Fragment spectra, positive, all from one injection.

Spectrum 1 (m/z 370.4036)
mz 282.3160 y 100 annotation C19H40N+ (C5H12O lost), mz 300.3253 y 60 annotation C19H42NO+ (C5H10 lost), mz 283.3186 y 21
mz 370.4018 y 14 annotation precursor, mz 284.3292 y 12, mz 301.3297 y 9
mz 338.3784 y 9 annotation C23H48N+ (CH4O lost), mz 268.2986 y 6, mz 240.2704 y 4
mz 326.3801 y 3, mz 198.2218 y 3, mz 212.2355 y 3
mz 254.2828 y 2, mz 226.2538 y 2, mz 184.2048 y 2
mz 170.1934 y 2, mz 142.1559 y 2
Annotation?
The ion is C24H52NO+. Class: Organonitrogen compounds. RT = 11.4 min

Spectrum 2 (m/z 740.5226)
mz 599.5033 y 100 annotation C39H67O4+, mz 701.4327 y 99, mz 600.5079 y 50
mz 702.4358 y 42, mz 567.3207 y 31, mz 511.2615 y 30
mz 623.3867 y 29, mz 679.4506 y 19, mz 624.3901 y 19
mz 263.2369 y 18 annotation C18H31O+, mz 568.3309 y 14, mz 306.2776 y 13
mz 601.5083 y 12, mz 512.2600 y 10, mz 680.4434 y 8
mz 337.2716 y 7, mz 109.1041 y 7, mz 603.5314 y 6
Identity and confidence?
Lipid: PE 36:4 (C41H74NO8P, [M+H]+). Only the total of carbons and double bonds is known. RT = 9.6 min

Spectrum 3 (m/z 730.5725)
mz 589.5502 y 100, mz 590.5563 y 55, mz 686.4324 y 52
mz 339.2898 y 42 annotation C21H39O3+, mz 306.2766 y 34, mz 184.0729 y 31 annotation C5H15NO4P+
mz 687.4401 y 25, mz 337.2753 y 20 annotation C21H37O3+, mz 307.2829 y 18
mz 340.2909 y 16, mz 309.3069 y 14, mz 141.1637 y 13 annotation C10H21+
mz 127.1514 y 11, mz 591.5630 y 10, mz 685.4528 y 10
mz 95.0882 y 7, mz 161.1288 y 6, mz 590.4919 y 6 annotation C33H69NO5P+
Best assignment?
The ion is C41H81NO7P+. Class: Glycerophospholipids. RT = 10.5 min

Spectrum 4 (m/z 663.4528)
mz 495.2649 y 100 annotation C30H40O4P+, mz 551.3279 y 52 annotation C34H48O4P+, mz 439.2022 y 40 annotation C26H32O4P+
mz 496.2686 y 32, mz 607.3906 y 22 annotation C38H56O4P+ (C4H8 lost), mz 552.3298 y 21
mz 383.1377 y 12, mz 440.2028 y 12, mz 608.3957 y 7
mz 663.4531 y 5 annotation precursor, mz 497.2697 y 5, mz 553.3331 y 4
mz 609.4026 y 2
What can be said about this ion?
C42H63O4P, seen as [M+H]+. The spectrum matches Tris(2,4-di-tert-butylphenyl)phosphate, CC(C)(C)c1ccc(OP(=O)(Oc2ccc(C(C)(C)C)cc2C(C)(C)C)Oc2ccc(C(C)(C)C)cc2C(C)(C)C)c(C(C)(C)C)c1 (MSI level 2). Regioisomers cannot be ruled out by MS2. Class: Organic acids and derivatives / Organic phosphoric acids and derivatives. RT = 10.2 min

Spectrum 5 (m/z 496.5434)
mz 300.3274 y 100 annotation C19H42NO+, mz 301.3298 y 16, mz 282.3129 y 11
mz 494.5618 y 10, mz 496.5387 y 4, mz 198.2176 y 4
mz 126.0960 y 4, mz 156.9958 y 4, mz 268.2946 y 4
mz 124.1166 y 3, mz 315.1414 y 3, mz 167.0280 y 3
mz 338.3796 y 3, mz 283.3232 y 3, mz 318.7904 y 3
mz 493.3302 y 3, mz 335.1425 y 3, mz 279.0751 y 3
Best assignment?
The ion is C33H70NO+. RT = 11.2 min

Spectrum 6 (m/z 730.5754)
mz 589.5543 y 100 annotation C39H73O3+, mz 590.5554 y 50 annotation C38H72NO3+, mz 306.2782 y 27 annotation C20H36NO+
mz 339.2884 y 22 annotation C21H39O3+, mz 337.2726 y 13 annotation C21H37O3+, mz 184.0745 y 12 annotation C5H15NO4P+
mz 263.2360 y 11, mz 591.5541 y 10, mz 307.2808 y 9
mz 127.1489 y 8 annotation C9H19+, mz 392.2864 y 7, mz 340.2890 y 6
mz 309.3150 y 5 annotation C21H41O+, mz 161.1334 y 5 annotation C12H17+, mz 95.0828 y 4
mz 245.2247 y 4, mz 393.2901 y 4, mz 123.1159 y 4
Identity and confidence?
The ion is C41H81NO7P+. Class: Glycerophospholipids. RT = 10.0 min

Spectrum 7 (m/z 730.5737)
mz 589.5551 y 100 annotation C39H73O3+, mz 590.5579 y 46, mz 184.0743 y 32 annotation C5H15NO4P+
mz 339.2870 y 28, mz 306.2808 y 28 annotation C20H36NO+, mz 337.2741 y 18 annotation C21H37O3+
mz 591.5632 y 17, mz 307.2787 y 8, mz 340.2943 y 7
mz 155.1841 y 7, mz 392.2938 y 6, mz 321.2811 y 5 annotation C21H37O2+
mz 127.1497 y 4 annotation C9H19+, mz 169.1963 y 4 annotation C12H25+, mz 263.2376 y 4
mz 141.1649 y 4, mz 135.1185 y 4, mz 198.1910 y 4
What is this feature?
The ion is C41H81NO7P+. Class: Glycerophospholipids. RT = 10.0 min

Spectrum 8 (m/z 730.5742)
mz 589.5562 y 100 annotation C39H73O3+, mz 590.5554 y 50 annotation C38H72NO3+, mz 686.4435 y 31
mz 184.0726 y 27 annotation C9H12O4+•, mz 687.4328 y 23, mz 339.2916 y 20 annotation C21H39O3+
mz 306.2802 y 20 annotation C20H36NO+, mz 685.4310 y 12, mz 591.5650 y 12
mz 149.1285 y 9, mz 425.3049 y 8 annotation C21H46O6P+, mz 179.1810 y 7 annotation C13H23+
mz 447.2777 y 7, mz 141.1639 y 7 annotation C10H21+, mz 657.5903 y 6
mz 170.1963 y 6, mz 123.0454 y 6 annotation C7H7O2+, mz 184.0505 y 5
What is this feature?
The ion is C41H81NO7P+. Class: Glycerophospholipids. RT = 10.6 min

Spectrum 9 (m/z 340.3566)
mz 340.3571 y 100 annotation precursor, mz 322.3463 y 14 annotation C22H44N+ (H2O lost), mz 323.3473 y 5
mz 98.0986 y 2, mz 97.1018 y 1 annotation C7H13+, mz 95.0876 y 1
mz 338.3365 y 1, mz 281.3047 y 1, mz 256.2630 y 1 annotation C16H34NO+ (C6H12 lost)
mz 126.1287 y 1 annotation C8H16N+, mz 266.2813 y 1, mz 324.3568 y 1
mz 210.2220 y 1 annotation C14H28N+, mz 99.0985 y 1, mz 294.3153 y 1 annotation C20H40N+ (C2H6O lost)
mz 298.3049 y 1
Identity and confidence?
C22H46NO+; most likely C22H45NO as [M+H]+. No structure assigned. RT = 9.5 min.
Possible structures for C22H45NO [M+H]+ (probability): 2-[[(Z)-icos-11-enyl]amino]ethanol, CCCCCCCCC=CCCCCCCCCCCNCCO (28%); 3-(nonadec-1-enylamino)propan-1-ol, CCCCCCCCCCCCCCCCCC=CNCCCO (6%); CCCCCCCCCCCCCCCCC1CCC(O)C(C)N1 (in silico) (3%); none of these (63%)

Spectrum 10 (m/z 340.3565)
mz 340.3566 y 100 annotation precursor, mz 322.3459 y 12 annotation C22H44N+ (H2O lost), mz 323.3490 y 3
mz 98.0990 y 2, mz 97.1036 y 1, mz 338.3400 y 1
mz 111.1191 y 1, mz 140.1463 y 1
Identity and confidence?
C22H46NO+; most likely C22H45NO as [M+H]+. No structure assigned. RT = 9.5 min.
Possible structures for C22H45NO [M+H]+ (probability): 2-[[(Z)-icos-11-enyl]amino]ethanol, CCCCCCCCC=CCCCCCCCCCCNCCO (28%); 3-(nonadec-1-enylamino)propan-1-ol, CCCCCCCCCCCCCCCCCC=CNCCCO (6%); CCCCCCCCCCCCCCCCC1CCC(O)C(C)N1 (in silico) (3%); none of these (63%)

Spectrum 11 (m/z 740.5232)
mz 599.5051 y 100 annotation C39H67O4+, mz 600.5085 y 39, mz 263.2378 y 19 annotation C18H31O+
mz 306.2837 y 16, mz 701.4362 y 14, mz 702.4335 y 12
mz 601.5140 y 11, mz 123.1203 y 10, mz 337.2763 y 8 annotation C21H37O3+
mz 95.0878 y 7, mz 245.2306 y 7, mz 137.1344 y 7
mz 149.1318 y 6, mz 567.3290 y 6, mz 511.2607 y 6
mz 603.5311 y 5, mz 338.2812 y 5 annotation C17H41NO3P+, mz 135.1179 y 5 annotation C10H15+
Which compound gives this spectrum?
[M+H]+ of PE 36:4, C41H74NO8P (rule-based lipid annotation). Sum composition; the individual chains are not resolved. RT = 9.6 min

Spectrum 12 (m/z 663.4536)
mz 439.2032 y 100 annotation C26H32O4P+, mz 495.2644 y 86 annotation C30H40O4P+, mz 551.3268 y 48 annotation C34H48O4P+
mz 383.1411 y 40 annotation C22H24O4P+, mz 440.2047 y 32, mz 607.3852 y 25
mz 552.3286 y 24, mz 496.2711 y 23, mz 608.3895 y 9
mz 300.3253 y 8, mz 553.3361 y 7, mz 663.4636 y 7 annotation precursor
mz 136.0655 y 6, mz 384.1485 y 5, mz 327.0786 y 5 annotation C18H16O4P+
mz 622.0358 y 4, mz 441.2104 y 3, mz 267.0439 y 3
Which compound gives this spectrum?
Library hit: Tris(2,4-di-tert-butylphenyl)phosphate; C42H63O4P; [M+H]+; CC(C)(C)c1ccc(OP(=O)(Oc2ccc(C(C)(C)C)cc2C(C)(C)C)Oc2ccc(C(C)(C)C)cc2C(C)(C)C)c(C(C)(C)C)c1. Stereochemistry is not determined. (Organic phosphoric acids and derivatives). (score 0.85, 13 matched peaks). RT = 9.9 min

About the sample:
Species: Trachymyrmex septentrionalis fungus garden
MS platform: maXis
Extract: dichloromethane:methanol 2:1
Method: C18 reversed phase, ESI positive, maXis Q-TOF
Material: fungus garden
Title: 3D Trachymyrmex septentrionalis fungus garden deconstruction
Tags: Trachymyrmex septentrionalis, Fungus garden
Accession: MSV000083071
